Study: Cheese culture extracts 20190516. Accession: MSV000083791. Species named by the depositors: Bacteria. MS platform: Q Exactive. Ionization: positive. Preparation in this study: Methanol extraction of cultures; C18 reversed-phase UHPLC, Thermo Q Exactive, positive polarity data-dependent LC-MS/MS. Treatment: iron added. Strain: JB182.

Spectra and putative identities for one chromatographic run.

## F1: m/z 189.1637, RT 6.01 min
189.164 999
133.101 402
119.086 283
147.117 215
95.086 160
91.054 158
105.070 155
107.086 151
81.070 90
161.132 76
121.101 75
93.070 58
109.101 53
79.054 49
Peaks explained: 147.117 C11H15+, 133.101 C10H13+, 119.086 C9H11+, 105.070 C8H9+, 95.086 C7H11+, 91.054 C7H7+. Composition C14H21+; not identified further. Confidence 1.00.

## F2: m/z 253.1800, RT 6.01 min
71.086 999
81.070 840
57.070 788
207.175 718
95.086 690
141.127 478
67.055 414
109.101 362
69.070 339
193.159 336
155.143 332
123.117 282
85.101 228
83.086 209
Assigned ions: 81.070 C6H9+, 71.086 C5H11+, 57.070 C4H9+. Composition C15H25O3+; not identified further. Confidence 1.00.

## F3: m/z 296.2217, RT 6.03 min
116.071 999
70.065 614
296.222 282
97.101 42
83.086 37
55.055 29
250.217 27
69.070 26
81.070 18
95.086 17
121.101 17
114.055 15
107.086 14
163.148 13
Fragment formulas: 116.071 C5H10NO2+, 97.101 C7H13+, 70.065 C4H8N+. Composition C17H30NO3+; not identified further. Class: Carboxylic acids and derivatives. Confidence 0.99.

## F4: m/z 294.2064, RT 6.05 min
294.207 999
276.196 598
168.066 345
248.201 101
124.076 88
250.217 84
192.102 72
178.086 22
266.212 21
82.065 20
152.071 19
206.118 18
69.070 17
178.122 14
Assigned ions: 276.196 C17H26NO2+, 168.066 C8H10NO3+. Likely formula C17H27NO3 ([M+H]+, ion C17H28NO3+). Confidence 0.82.

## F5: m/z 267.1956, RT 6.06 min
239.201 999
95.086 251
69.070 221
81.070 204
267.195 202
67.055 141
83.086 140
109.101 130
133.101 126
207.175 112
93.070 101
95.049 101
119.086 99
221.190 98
Fragment formulas: 239.201 C15H27O2+, 95.086 C7H11+, 83.086 C6H11+, 81.070 C6H9+, 69.070 C5H9+, 67.055 C5H7+. Composition C16H27O3+; not identified further. Confidence 1.00.

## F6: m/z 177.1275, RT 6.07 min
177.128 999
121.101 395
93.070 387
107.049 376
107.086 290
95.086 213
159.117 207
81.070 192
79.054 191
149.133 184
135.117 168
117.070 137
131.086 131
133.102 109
Peaks explained: 121.101 C9H13+, 107.086 C8H11+, 107.049 C7H7O+, 93.070 C7H9+. Composition C12H17O+; not identified further. Confidence 1.00.

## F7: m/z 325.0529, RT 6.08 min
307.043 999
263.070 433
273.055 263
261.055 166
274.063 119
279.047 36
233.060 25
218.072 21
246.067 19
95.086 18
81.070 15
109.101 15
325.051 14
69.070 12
Fragment formulas: 307.043 C18H11O3S+, 263.070 C17H11O3+. Tentative composition C18H13O4S+. Confidence 0.70.

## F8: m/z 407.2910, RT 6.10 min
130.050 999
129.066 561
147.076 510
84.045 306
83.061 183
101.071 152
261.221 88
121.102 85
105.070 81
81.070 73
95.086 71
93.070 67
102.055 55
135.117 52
Peaks explained: 147.076 C5H11N2O3+, 130.050 C5H8NO3+, 129.066 C5H9N2O2+, 84.045 C4H6NO+. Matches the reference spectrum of FA 18:3 amide of glutamine: C23H38N2O4, ion [M+H]+.

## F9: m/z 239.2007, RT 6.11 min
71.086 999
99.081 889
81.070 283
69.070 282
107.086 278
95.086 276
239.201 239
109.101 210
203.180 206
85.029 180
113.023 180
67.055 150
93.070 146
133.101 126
Main product ions: 99.081 C6H11O+, 81.070 C6H9+, 71.086 C5H11+, 69.070 C5H9+. Composition C15H27O2+; not identified further. Confidence 1.00.

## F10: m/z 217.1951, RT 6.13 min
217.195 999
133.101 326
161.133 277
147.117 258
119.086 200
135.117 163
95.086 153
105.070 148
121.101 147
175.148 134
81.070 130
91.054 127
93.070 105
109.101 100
Fragments: 161.133 C12H17+, 147.117 C11H15+, 133.101 C10H13+, 119.086 C9H11+. Composition C16H25+; not identified further. Confidence 1.00.

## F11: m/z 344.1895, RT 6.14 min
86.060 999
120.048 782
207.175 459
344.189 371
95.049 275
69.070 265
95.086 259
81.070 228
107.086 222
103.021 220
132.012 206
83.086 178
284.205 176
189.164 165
Fragments: 207.175 C14H23O+, 120.048 C4H10NOS+, 95.049 C6H7O+, 86.060 C4H8NO+. Tentative composition C17H30NO4S+. Confidence 0.76.

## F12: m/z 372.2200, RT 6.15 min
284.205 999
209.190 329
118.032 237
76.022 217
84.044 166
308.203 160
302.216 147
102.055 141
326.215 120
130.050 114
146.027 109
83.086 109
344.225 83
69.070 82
Peaks explained: 284.205 C16H30NOS+, 209.190 C14H25O+, 118.032 C4H8NOS+. Tentative composition C19H34NO4S+. Confidence 0.83.

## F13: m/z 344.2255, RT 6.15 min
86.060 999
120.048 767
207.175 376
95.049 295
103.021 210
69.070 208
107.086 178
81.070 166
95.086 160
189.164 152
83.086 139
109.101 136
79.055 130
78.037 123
Assigned ions: 207.175 C14H23O+, 120.048 C4H10NOS+, 86.060 C4H8NO+. Likely formula C18H33NO3S ([M+H]+, ion C18H34NO3S+). Confidence 0.76.

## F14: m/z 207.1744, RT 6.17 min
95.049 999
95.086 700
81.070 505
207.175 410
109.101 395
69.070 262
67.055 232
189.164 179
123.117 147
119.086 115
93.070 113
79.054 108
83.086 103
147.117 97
Main product ions: 109.101 C8H13+, 95.086 C7H11+, 95.049 C6H7O+, 81.070 C6H9+, 69.070 C5H9+, 67.055 C5H7+. Composition C14H23O+; not identified further. Confidence 1.00.

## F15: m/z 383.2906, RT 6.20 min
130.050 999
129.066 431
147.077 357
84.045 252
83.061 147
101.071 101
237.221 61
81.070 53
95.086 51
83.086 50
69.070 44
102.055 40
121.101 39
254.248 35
Main product ions: 147.077 C5H11N2O3+, 130.050 C5H8NO3+, 129.066 C5H9N2O2+, 84.045 C4H6NO+. Lipid FA 16:1 amide of glutamine (C21H38N2O4, [M+H]+), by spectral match.

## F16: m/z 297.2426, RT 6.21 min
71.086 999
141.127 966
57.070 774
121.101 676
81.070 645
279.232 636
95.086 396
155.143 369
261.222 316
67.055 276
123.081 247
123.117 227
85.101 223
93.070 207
Peaks explained: 141.127 C9H17O+, 71.086 C5H11+, 57.070 C4H9+. Composition C18H33O3+; not identified further. Confidence 1.00.

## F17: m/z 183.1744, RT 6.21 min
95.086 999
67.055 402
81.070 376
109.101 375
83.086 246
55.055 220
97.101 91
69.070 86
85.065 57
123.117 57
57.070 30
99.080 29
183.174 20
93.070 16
Main product ions: 95.086 C7H11+, 67.055 C5H7+. Composition C12H23O+; not identified further. Confidence 1.00.

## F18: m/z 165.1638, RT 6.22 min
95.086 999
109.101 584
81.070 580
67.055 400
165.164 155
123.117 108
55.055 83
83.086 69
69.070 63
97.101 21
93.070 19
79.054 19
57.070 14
Fragment formulas: 123.117 C9H15+, 109.101 C8H13+, 95.086 C7H11+, 81.070 C6H9+, 67.055 C5H7+, 55.055 C4H7+. Composition C12H21+; not identified further. Confidence 1.00.

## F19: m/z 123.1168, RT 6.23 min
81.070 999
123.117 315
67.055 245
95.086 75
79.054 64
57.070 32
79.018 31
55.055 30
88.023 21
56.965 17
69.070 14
Fragment formulas: 95.086 C7H11+, 81.070 C6H9+, 79.054 C6H7+, 67.055 C5H7+. Composition C9H15+; not identified further. Confidence 1.00.

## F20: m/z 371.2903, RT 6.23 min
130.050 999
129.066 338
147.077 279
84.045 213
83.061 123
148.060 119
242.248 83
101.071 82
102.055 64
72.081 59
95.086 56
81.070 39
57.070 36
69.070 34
Likely formula C20H38N2O4 ([M+H]+, ion C20H39N2O4+). Class: Carboxylic acids and derivatives. Confidence 0.98.
Ranked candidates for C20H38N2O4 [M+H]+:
- 5-amino-5-oxo-2-(pentadecanoylamino)pentanoic acid, CCCCCCCCCCCCCCC(=O)NC(CCC(N)=O)C(=O)O (in silico): 0.09
- none of these: 0.91
